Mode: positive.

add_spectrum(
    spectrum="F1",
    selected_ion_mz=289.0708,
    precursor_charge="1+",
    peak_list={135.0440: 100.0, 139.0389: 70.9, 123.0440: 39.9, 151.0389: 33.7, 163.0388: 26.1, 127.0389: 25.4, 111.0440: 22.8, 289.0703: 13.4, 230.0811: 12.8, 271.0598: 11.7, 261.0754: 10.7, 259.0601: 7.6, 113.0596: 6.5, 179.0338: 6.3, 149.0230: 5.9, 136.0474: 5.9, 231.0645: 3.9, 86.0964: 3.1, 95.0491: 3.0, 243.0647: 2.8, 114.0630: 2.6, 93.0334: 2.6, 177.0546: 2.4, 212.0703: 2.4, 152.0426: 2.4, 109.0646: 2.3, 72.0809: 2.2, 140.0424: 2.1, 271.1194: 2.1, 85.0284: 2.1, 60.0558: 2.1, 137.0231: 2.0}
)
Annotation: Likely formula C15H12O6 ([M+H]+, ion C15H13O6+). Eluted at 0.6 min.
Possible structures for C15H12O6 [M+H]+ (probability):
- 2-(3,4-dihydroxyphenyl)-2H-chromene-3,5,7-triol, OC1=Cc2c(O)cc(O)cc2OC1c1ccc(O)c(O)c1: 0.12
- Oc1ccc2c(c1)OC1c3c(O)cc(O)cc3OC2C1O: 0.06
- 2-(2,6-dihydroxyphenyl)-5,7-dihydroxy-4H-chromen-3-one, O=C1Cc2c(O)cc(O)cc2OC1c1c(O)cccc1O: 0.05
- other: 0.77
Annotated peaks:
- 111.0440 = C6H7O2+
- 123.0440 = C7H7O2+
- 127.0389 = C6H7O3+
- 135.0440 = C8H7O2+
- 139.0389 = C7H7O3+
- 149.0230 = C8H5O3+
- 151.0389 = C8H7O3+
- 163.0388 = C9H7O3+
- 179.0338 = C9H7O4+
- 259.0601 = C14H11O5+ loss of CH2O
- 261.0754 = C14H13O5+ loss of CO
- 271.0598 = C15H11O5+ loss of H2O
- 289.0703 = precursor

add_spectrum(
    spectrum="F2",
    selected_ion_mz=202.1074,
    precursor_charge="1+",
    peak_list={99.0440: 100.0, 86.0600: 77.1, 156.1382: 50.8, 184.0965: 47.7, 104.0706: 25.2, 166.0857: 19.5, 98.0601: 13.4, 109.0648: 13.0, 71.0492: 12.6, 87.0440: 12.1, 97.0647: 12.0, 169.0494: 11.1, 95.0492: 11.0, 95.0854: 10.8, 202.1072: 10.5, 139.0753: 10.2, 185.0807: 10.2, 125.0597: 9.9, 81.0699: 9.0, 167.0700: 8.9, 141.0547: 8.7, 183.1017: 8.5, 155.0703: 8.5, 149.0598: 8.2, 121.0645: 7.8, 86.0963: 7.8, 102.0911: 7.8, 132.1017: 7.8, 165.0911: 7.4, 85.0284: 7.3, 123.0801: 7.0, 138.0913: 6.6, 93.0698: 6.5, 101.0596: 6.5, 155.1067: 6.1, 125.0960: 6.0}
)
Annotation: Ion formula C9H16NO4+; adduct and structure open. Possibly formed in the source. Eluted at 0.7 min.
Annotated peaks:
- 71.0492 = C4H7O+
- 81.0699 = C6H9+
- 85.0284 = C4H5O2+
- 86.0600 = C4H8NO+
- 86.0963 = C5H12N+
- 87.0440 = C4H7O2+
- 93.0698 = C7H9+
- 95.0492 = C6H7O+
- 95.0854 = C7H11+
- 97.0647 = C6H9O+
- 98.0601 = C5H8NO+
- 99.0440 = C5H7O2+
- 101.0596 = C5H9O2+
- 102.0911 = C5H12NO+
- 104.0706 = C4H10NO2+ loss of C5H6O2
- 109.0648 = C7H9O+ loss of C2H7NO3
- 121.0645 = C8H9O+ loss of CH7NO3
- 123.0801 = C8H11O+ loss of CH5NO3
- 125.0597 = C7H9O2+ loss of C2H7NO2
- 132.1017 = C6H14NO2+ loss of C3H2O2
- 138.0913 = C8H12NO+ loss of CH2O2 + H2O
- 139.0753 = C8H11O2+ loss of CH5NO2
- 141.0547 = C7H9O3+ loss of C2H7NO
- 149.0598 = C9H9O2+ loss of 2 H2O + NH3
- 155.0703 = C8H11O3+ loss of CH5NO
- 166.0857 = C9H12NO2+ loss of 2 H2O
- 167.0700 = C9H11O3+ loss of H2O + NH3
- 184.0965 = C9H14NO3+ loss of H2O
- 185.0807 = C9H13O4+ loss of NH3
- 202.1072 = precursor

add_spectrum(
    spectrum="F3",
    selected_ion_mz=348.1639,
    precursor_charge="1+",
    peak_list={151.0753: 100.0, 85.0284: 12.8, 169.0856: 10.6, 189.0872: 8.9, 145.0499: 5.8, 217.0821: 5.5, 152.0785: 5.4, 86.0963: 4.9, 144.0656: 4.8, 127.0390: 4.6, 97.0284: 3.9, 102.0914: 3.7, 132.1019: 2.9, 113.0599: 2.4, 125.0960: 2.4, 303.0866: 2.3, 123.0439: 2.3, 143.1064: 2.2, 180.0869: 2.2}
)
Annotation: Level 3: related to the [M+NH4]+ ion of 3-[4-[(2S,3R,4S,5S,6R)-3,4,5-trihydroxy-6-(hydroxymethyl)oxan-2-yl]oxyphenyl]prop-2-enoic acid, O=C(O)C=Cc1ccc(OC2OC(CO)C(O)C(O)C2O)cc1, with +H4 (+4.0313 Da). (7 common, 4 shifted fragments) Formula C15H22O8, [M+NH4]+. Most simply four more hydrogens, position undetermined. The link is tentative. Eluted at 0.8 min.
Annotated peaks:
- 85.0284 = C4H5O2+
- 97.0284 = C5H5O2+
- 113.0599 = C6H9O2+
- 123.0439 = C7H7O2+
- 127.0390 = C6H7O3+
- 145.0499 = C6H9O4+
- 151.0753 = C9H11O2+
- 169.0856 = C9H13O3+

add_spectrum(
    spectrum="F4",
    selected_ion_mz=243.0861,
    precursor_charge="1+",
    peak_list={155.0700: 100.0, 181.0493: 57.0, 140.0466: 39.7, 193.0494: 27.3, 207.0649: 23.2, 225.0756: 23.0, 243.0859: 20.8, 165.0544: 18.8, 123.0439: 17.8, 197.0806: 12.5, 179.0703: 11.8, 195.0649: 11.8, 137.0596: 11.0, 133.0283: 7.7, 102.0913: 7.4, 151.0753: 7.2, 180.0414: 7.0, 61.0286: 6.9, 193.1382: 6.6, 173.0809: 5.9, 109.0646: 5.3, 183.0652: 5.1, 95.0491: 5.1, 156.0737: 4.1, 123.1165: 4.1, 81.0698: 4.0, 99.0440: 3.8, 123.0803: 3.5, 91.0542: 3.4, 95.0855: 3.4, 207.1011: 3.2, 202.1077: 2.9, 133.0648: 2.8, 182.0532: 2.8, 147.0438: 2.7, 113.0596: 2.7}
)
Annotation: Likely formula C11H14O6 ([M+H]+, ion C11H15O6+). Eluted at 1.0 min.
Possible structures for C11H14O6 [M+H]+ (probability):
- 2,3-dihydroxy-1-(4-hydroxy-3,5-dimethoxyphenyl)propan-1-one, COc1cc(C(=O)C(O)CO)cc(OC)c1O: 0.48
- methyl 2-hydroxy-2-(4-hydroxy-3,5-dimethoxyphenyl)acetate, COC(=O)C(O)c1cc(OC)c(O)c(OC)c1: 0.04
- other: 0.48
Annotated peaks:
- 61.0286 = C2H5O2+
- 81.0698 = C6H9+
- 95.0491 = C6H7O+
- 109.0646 = C7H9O+
- 123.0439 = C7H7O2+
- 133.0283 = C8H5O2+
- 137.0596 = C8H9O2+
- 140.0466 = C7H8O3+•
- 151.0753 = C9H11O2+ loss of C2H4O4
- 155.0700 = C8H11O3+ loss of C3H4O3
- 165.0544 = C9H9O3+ loss of C2H6O3
- 173.0809 = C8H13O4+ loss of C3H2O2
- 179.0703 = C10H11O3+ loss of CH2O2 + H2O
- 181.0493 = C9H9O4+ loss of C2H6O2
- 183.0652 = C9H11O4+ loss of C2H4O2
- 193.0494 = C10H9O4+ loss of CH6O2
- 195.0649 = C10H11O4+ loss of CH4O2
- 197.0806 = C10H13O4+ loss of CH2O2
- 207.0649 = C11H11O4+ loss of 2 H2O
- 225.0756 = C11H13O5+ loss of H2O
- 243.0859 = precursor

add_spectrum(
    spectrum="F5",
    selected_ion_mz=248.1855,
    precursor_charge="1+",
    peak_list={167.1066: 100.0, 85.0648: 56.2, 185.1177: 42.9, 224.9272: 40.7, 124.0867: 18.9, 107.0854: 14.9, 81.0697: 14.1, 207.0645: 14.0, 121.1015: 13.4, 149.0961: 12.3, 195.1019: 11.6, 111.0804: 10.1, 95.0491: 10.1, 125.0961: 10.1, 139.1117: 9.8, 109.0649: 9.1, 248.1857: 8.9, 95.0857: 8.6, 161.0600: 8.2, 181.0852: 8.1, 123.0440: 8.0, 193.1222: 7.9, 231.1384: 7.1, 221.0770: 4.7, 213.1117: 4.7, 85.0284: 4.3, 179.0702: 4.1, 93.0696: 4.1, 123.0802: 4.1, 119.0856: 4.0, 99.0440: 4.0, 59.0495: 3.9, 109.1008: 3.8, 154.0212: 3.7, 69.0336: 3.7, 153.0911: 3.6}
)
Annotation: Likely formula C12H22O4 ([M+NH4]+, ion C12H26NO4+). Eluted at 1.2 min.
Annotated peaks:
- 81.0697 = C6H9+
- 85.0284 = C4H5O2+
- 85.0648 = C5H9O+
- 93.0696 = C7H9+
- 95.0491 = C6H7O+
- 95.0857 = C7H11+
- 107.0854 = C8H11+
- 109.0649 = C7H9O+
- 111.0804 = C7H11O+
- 119.0856 = C9H11+
- 121.1015 = C9H13+
- 123.0440 = C7H7O2+
- 123.0802 = C8H11O+
- 139.1117 = C9H15O+
- 149.0961 = C10H13O+ loss of C2H13NO3
- 167.1066 = C10H15O2+ loss of C2H11NO2
- 185.1177 = C10H17O3+ loss of C2H9NO
- 248.1857 = precursor

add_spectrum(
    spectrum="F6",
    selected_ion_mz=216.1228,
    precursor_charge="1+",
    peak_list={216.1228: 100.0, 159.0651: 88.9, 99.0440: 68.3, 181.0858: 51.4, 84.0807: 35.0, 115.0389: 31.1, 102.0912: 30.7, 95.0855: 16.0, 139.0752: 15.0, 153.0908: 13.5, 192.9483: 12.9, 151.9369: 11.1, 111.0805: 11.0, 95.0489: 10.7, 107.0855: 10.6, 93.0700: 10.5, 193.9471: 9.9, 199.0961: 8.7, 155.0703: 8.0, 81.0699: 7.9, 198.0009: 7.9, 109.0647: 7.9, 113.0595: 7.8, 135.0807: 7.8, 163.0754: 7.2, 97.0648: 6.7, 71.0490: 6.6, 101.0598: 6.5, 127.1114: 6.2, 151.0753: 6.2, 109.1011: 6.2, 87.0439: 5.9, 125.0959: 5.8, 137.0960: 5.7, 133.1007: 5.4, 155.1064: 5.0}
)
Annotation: Ion formula C10H18NO4+; adduct and structure open. Eluted at 1.2 min.
Annotated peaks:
- 71.0490 = C4H7O+
- 81.0699 = C6H9+
- 87.0439 = C4H7O2+
- 93.0700 = C7H9+
- 95.0489 = C6H7O+
- 95.0855 = C7H11+
- 97.0648 = C6H9O+
- 99.0440 = C5H7O2+
- 101.0598 = C5H9O2+
- 107.0855 = C8H11+
- 109.0647 = C7H9O+
- 109.1011 = C8H13+
- 111.0805 = C7H11O+
- 113.0595 = C6H9O2+
- 115.0389 = C5H7O3+
- 127.1114 = C8H15O+ loss of C2H3NO3
- 135.0807 = C9H11O+ loss of CH7NO3
- 137.0960 = C9H13O+ loss of CH5NO3
- 139.0752 = C8H11O2+ loss of C2H7NO2
- 151.0753 = C9H11O2+ loss of CH7NO2
- 153.0908 = C9H13O2+ loss of CH5NO2
- 155.0703 = C8H11O3+ loss of C2H7NO
- 155.1064 = C9H15O2+ loss of CH3NO2
- 159.0651 = C7H11O4+ loss of C3H7N
- 163.0754 = C10H11O2+ loss of 2 H2O + NH3
- 181.0858 = C10H13O3+ loss of H2O + NH3
- 199.0961 = C10H15O4+ loss of NH3
- 216.1228 = precursor

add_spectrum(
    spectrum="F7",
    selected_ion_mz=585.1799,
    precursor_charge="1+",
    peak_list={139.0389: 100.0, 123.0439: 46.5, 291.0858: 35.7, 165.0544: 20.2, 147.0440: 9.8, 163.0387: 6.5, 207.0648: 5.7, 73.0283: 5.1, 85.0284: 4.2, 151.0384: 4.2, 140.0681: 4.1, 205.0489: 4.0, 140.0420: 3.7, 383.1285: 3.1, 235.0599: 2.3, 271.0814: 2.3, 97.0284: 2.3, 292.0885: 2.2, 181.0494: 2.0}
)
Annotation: Likely formula C26H32O15 ([M+H]+, ion C26H33O15+). Eluted at 1.2 min.
Annotated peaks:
- 73.0283 = C3H5O2+
- 85.0284 = C4H5O2+
- 123.0439 = C7H7O2+
- 139.0389 = C7H7O3+
- 147.0440 = C9H7O2+
- 151.0384 = C8H7O3+
- 163.0387 = C9H7O3+
- 165.0544 = C9H9O3+
- 207.0648 = C11H11O4+
- 291.0858 = C15H15O6+

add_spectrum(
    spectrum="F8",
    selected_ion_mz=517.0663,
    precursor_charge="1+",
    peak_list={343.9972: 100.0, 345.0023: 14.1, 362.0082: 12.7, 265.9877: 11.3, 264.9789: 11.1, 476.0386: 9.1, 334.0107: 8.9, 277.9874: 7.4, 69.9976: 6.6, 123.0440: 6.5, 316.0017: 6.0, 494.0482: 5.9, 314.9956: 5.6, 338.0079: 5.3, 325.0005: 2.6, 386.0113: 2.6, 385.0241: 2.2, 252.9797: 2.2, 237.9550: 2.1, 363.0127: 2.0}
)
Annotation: Not annotated. Eluted at 1.2 min.

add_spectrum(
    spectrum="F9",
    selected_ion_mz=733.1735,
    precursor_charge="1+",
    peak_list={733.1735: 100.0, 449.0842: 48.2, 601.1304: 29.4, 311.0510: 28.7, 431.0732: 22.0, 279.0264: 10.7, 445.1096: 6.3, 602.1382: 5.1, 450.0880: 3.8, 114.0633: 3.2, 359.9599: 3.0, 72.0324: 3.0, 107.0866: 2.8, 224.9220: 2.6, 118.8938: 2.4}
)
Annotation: Likely formula C35H34O16 ([M+Na]+, ion C35H34NaO16+). Class: Flavonoids. Eluted at 1.4 min.
Possible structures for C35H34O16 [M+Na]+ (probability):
- Oc1cc(O)c2c(c1)OC(c1ccc(O)c(O)c1)C(O)C2c1c(O)cc(O)c2c1OC(c1ccc(O)c(O)c1)C(OC1OCC(O)C(O)C1O)C2 (in silico): 0.06
- Oc1cc(O)c2c(c1)OC(c1ccc(O)c(O)c1)C(OC1OCC(O)C(O)C1O)C2c1c(O)cc(O)c2c1OC(c1ccc(O)c(O)c1)C(O)C2 (in silico): 0.04
- other: 0.90
Annotated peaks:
- 279.0264 = C14H8NaO5+
- 431.0732 = C22H16NaO8+
- 445.1096 = C20H22NaO10+
- 449.0842 = C22H18NaO9+
- 601.1304 = C30H26NaO12+
- 602.1382 = C30H27NaO12+•
- 733.1735 = precursor

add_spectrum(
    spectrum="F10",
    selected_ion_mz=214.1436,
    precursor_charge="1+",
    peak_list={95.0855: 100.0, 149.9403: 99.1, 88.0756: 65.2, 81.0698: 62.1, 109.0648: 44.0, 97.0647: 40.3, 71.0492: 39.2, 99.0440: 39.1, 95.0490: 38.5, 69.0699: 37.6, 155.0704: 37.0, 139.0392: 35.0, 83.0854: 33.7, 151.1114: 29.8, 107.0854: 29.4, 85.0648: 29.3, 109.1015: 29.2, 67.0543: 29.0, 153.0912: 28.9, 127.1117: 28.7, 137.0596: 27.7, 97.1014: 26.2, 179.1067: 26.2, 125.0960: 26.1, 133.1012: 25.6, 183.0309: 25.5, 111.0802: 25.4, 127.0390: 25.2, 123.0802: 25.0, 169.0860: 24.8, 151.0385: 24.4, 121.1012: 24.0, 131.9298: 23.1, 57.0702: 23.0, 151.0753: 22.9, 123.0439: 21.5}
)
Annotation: Ion formula C11H20NO3+; adduct and structure open. Eluted at 1.5 min.
Annotated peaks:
- 57.0702 = C4H9+
- 67.0543 = C5H7+
- 69.0699 = C5H9+
- 71.0492 = C4H7O+
- 81.0698 = C6H9+
- 83.0854 = C6H11+
- 85.0648 = C5H9O+
- 95.0490 = C6H7O+
- 95.0855 = C7H11+
- 97.0647 = C6H9O+
- 97.1014 = C7H13+
- 99.0440 = C5H7O2+
- 107.0854 = C8H11+
- 109.0648 = C7H9O+
- 109.1015 = C8H13+
- 111.0802 = C7H11O+
- 121.1012 = C9H13+ loss of C2H7NO3
- 123.0802 = C8H11O+ loss of C3H9NO2
- 127.0390 = C6H7O3+ loss of C5H13N
- 127.1117 = C8H15O+ loss of C3H5NO2
- 133.1012 = C10H13+ loss of CH7NO3
- 137.0596 = C8H9O2+ loss of C3H11NO
- 151.0753 = C9H11O2+ loss of C2H9NO
- 151.1114 = C10H15O+ loss of CH5NO2
- 153.0912 = C9H13O2+ loss of C2H7NO
- 155.0704 = C8H11O3+ loss of C3H9N
- 169.0860 = C9H13O3+ loss of C2H7N
- 179.1067 = C11H15O2+ loss of H2O + NH3

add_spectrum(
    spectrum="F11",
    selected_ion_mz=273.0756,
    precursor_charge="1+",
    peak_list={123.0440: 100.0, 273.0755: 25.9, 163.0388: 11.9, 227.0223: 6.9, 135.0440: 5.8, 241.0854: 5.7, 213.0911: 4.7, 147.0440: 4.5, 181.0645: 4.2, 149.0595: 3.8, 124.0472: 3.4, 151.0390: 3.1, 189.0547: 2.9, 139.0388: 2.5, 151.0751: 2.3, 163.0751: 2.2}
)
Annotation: Ion formula C15H13O5+; adduct and structure open. Eluted at 1.6 min.
Annotated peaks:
- 123.0440 = C7H7O2+
- 135.0440 = C8H7O2+
- 147.0440 = C9H7O2+
- 163.0388 = C9H7O3+
- 181.0645 = C13H9O+ loss of C2H4O4
- 273.0755 = precursor

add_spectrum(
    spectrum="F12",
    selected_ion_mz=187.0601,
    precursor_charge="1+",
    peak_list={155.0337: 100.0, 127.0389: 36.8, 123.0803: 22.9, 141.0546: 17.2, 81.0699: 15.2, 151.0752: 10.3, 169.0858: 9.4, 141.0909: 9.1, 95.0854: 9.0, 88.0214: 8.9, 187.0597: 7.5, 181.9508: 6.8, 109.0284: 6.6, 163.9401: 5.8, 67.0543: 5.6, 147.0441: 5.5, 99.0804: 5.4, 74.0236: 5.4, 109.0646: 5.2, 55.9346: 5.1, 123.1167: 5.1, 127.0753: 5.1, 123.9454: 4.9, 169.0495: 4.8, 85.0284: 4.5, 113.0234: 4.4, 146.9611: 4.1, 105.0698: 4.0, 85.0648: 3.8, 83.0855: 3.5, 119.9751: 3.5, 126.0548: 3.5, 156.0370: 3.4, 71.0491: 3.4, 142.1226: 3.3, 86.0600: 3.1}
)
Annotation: Likely formula C8H10O5 ([M+H]+, ion C8H11O5+). Eluted at 1.6 min.
Annotated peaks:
- 67.0543 = C5H7+
- 81.0699 = C6H9+
- 85.0284 = C4H5O2+
- 99.0804 = C6H11O+ loss of C2O4
- 109.0284 = C6H5O2+ loss of C2H6O3
- 109.0646 = C7H9O+ loss of CH2O4
- 113.0234 = C5H5O3+ loss of C3H6O2
- 127.0389 = C6H7O3+ loss of C2H4O2
- 141.0546 = C7H9O3+ loss of CH2O2
- 155.0337 = C7H7O4+ loss of CH4O
- 169.0495 = C8H9O4+ loss of H2O
- 187.0597 = precursor

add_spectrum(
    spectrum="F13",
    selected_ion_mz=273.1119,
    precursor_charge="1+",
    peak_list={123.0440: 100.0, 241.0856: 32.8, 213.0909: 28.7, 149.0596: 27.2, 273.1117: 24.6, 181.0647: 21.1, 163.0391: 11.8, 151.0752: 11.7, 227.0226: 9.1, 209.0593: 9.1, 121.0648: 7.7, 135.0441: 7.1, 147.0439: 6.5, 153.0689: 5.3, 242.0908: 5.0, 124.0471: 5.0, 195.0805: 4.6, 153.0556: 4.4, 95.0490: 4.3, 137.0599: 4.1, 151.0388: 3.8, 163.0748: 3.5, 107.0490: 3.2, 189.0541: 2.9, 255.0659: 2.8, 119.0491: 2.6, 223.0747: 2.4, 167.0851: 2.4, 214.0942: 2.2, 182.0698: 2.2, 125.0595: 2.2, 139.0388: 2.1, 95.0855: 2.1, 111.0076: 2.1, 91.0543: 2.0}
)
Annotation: Ion formula C16H17O4+; adduct and structure open. Eluted at 1.6 min.
Annotated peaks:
- 95.0490 = C6H7O+
- 121.0648 = C8H9O+
- 123.0440 = C7H7O2+
- 135.0441 = C8H7O2+
- 137.0599 = C8H9O2+
- 147.0439 = C9H7O2+
- 149.0596 = C9H9O2+
- 151.0752 = C9H11O2+
- 153.0689 = C12H9+
- 163.0391 = C9H7O3+
- 181.0647 = C13H9O+ loss of C3H8O3
- 195.0805 = C14H11O+ loss of C2H6O3
- 209.0593 = C14H9O2+ loss of C2H8O2
- 213.0909 = C14H13O2+ loss of C2H4O2
- 241.0856 = C15H13O3+ loss of CH4O
- 273.1117 = precursor

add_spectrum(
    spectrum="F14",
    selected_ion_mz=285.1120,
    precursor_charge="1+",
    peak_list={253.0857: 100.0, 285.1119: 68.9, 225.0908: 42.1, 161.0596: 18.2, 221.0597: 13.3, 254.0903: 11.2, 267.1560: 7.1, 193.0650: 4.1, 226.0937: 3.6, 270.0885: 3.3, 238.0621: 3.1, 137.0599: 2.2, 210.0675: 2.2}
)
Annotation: Ion formula C17H17O4+; adduct and structure open. Eluted at 1.7 min.
Annotated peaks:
- 161.0596 = C10H9O2+
- 193.0650 = C14H9O+ loss of C3H8O3
- 221.0597 = C15H9O2+ loss of C2H8O2
- 225.0908 = C15H13O2+ loss of C2H4O2
- 253.0857 = C16H13O3+ loss of CH4O
- 285.1119 = precursor

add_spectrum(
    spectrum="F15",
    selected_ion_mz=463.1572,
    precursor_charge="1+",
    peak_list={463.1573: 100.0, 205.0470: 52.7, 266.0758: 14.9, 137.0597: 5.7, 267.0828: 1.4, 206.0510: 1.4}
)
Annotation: Likely formula C21H28O10 ([M+Na]+, ion C21H28NaO10+). Eluted at 1.8 min.
Possible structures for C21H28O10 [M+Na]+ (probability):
- COc1cc(C(O)C(CO)Oc2c(OC)cc(C(O)C(O)CO)cc2OC)ccc1O: 0.54
- other: 0.46
Annotated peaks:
- 137.0597 = C8H9O2+
- 205.0470 = C9H10NaO4+
- 266.0758 = C11H15NaO6+•
- 463.1573 = precursor

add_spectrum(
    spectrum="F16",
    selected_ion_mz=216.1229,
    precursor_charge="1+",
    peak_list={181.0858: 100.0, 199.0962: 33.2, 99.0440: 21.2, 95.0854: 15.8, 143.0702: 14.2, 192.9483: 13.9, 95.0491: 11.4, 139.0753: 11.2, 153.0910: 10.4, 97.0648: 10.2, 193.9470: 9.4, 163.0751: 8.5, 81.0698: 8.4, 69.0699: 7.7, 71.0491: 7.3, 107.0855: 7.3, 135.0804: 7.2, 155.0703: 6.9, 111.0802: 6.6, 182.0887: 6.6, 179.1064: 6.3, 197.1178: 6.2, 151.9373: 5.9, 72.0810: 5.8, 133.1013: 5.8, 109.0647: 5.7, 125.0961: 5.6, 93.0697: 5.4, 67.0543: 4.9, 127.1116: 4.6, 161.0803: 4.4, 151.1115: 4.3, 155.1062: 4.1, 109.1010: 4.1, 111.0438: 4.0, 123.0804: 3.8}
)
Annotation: Ion formula C10H18NO4+; adduct and structure open. Eluted at 2.0 min.
Annotated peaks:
- 67.0543 = C5H7+
- 69.0699 = C5H9+
- 71.0491 = C4H7O+
- 81.0698 = C6H9+
- 93.0697 = C7H9+
- 95.0491 = C6H7O+
- 95.0854 = C7H11+
- 97.0648 = C6H9O+
- 99.0440 = C5H7O2+
- 107.0855 = C8H11+
- 109.0647 = C7H9O+
- 109.1010 = C8H13+
- 111.0438 = C6H7O2+
- 111.0802 = C7H11O+
- 127.1116 = C8H15O+ loss of C2H3NO3
- 135.0804 = C9H11O+ loss of CH7NO3
- 139.0753 = C8H11O2+ loss of C2H7NO2
- 143.0702 = C7H11O3+ loss of C3H7NO
- 153.0910 = C9H13O2+ loss of CH5NO2
- 155.0703 = C8H11O3+ loss of C2H7NO
- 155.1062 = C9H15O2+ loss of CH3NO2
- 161.0803 = C7H13O4+ loss of C3H5N
- 163.0751 = C10H11O2+ loss of 2 H2O + NH3
- 181.0858 = C10H13O3+ loss of H2O + NH3
- 199.0962 = C10H15O4+ loss of NH3

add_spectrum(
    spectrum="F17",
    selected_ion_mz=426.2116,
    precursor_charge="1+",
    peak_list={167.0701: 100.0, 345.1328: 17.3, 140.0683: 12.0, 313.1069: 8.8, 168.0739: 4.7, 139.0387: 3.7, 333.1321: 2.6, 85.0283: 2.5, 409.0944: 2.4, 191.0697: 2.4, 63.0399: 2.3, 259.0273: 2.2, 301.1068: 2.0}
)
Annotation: Likely formula C21H28O8 ([M+NH4]+, ion C21H32NO8+). Eluted at 2.2 min.
Possible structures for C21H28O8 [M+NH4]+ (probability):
- CCOC(c1cc(OC)c(O)c(OC)c1)C(CO)c1cc(OC)c(O)c(OC)c1: 0.15
- other: 0.85
Annotated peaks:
- 167.0701 = C9H11O3+
- 313.1069 = C18H17O5+
- 345.1328 = C19H21O6+ loss of C2H11NO2

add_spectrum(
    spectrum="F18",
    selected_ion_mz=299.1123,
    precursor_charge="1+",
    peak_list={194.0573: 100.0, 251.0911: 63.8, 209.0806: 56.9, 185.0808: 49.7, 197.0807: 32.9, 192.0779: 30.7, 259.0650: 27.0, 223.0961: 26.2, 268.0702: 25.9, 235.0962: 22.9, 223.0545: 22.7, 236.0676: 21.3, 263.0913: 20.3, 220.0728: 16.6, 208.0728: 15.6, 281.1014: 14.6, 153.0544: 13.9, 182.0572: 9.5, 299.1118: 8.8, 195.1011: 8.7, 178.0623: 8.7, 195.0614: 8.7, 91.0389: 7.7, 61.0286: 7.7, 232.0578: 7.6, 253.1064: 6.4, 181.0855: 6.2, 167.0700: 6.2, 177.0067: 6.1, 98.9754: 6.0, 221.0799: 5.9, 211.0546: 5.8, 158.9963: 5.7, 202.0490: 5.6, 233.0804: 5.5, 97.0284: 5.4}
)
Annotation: Ion formula C14H19O7+; adduct and structure open. Eluted at 2.4 min.
Annotated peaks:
- 61.0286 = C2H5O2+
- 91.0389 = C3H7O3+
- 97.0284 = C5H5O2+
- 153.0544 = C8H9O3+
- 167.0700 = C9H11O3+
- 181.0855 = C10H13O3+
- 185.0808 = C9H13O4+
- 192.0779 = C11H12O3+•
- 194.0573 = C10H10O4+•
- 195.1011 = C11H15O3+
- 197.0807 = C10H13O4+
- 208.0728 = C11H12O4+•
- 209.0806 = C11H13O4+ loss of C3H6O3
- 220.0728 = C12H12O4+•
- 221.0799 = C12H13O4+ loss of C2H6O3
- 223.0961 = C12H15O4+ loss of C2H4O3
- 233.0804 = C13H13O4+ loss of CH6O3
- 235.0962 = C13H15O4+ loss of CH2O2 + H2O
- 236.0676 = C12H12O5+•
- 251.0911 = C13H15O5+ loss of CH4O2
- 253.1064 = C13H17O5+ loss of CH2O2
- 263.0913 = C14H15O5+ loss of 2 H2O
- 281.1014 = C14H17O6+ loss of H2O
- 299.1118 = precursor

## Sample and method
Source given for the study: built environment
MS platform: Q Exactive
Study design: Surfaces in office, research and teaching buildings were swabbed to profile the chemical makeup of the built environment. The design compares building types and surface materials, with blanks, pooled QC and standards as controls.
Run details: method: C18 positive ESI Q Exactive Plus; extract: 50% ethanol
Dataset: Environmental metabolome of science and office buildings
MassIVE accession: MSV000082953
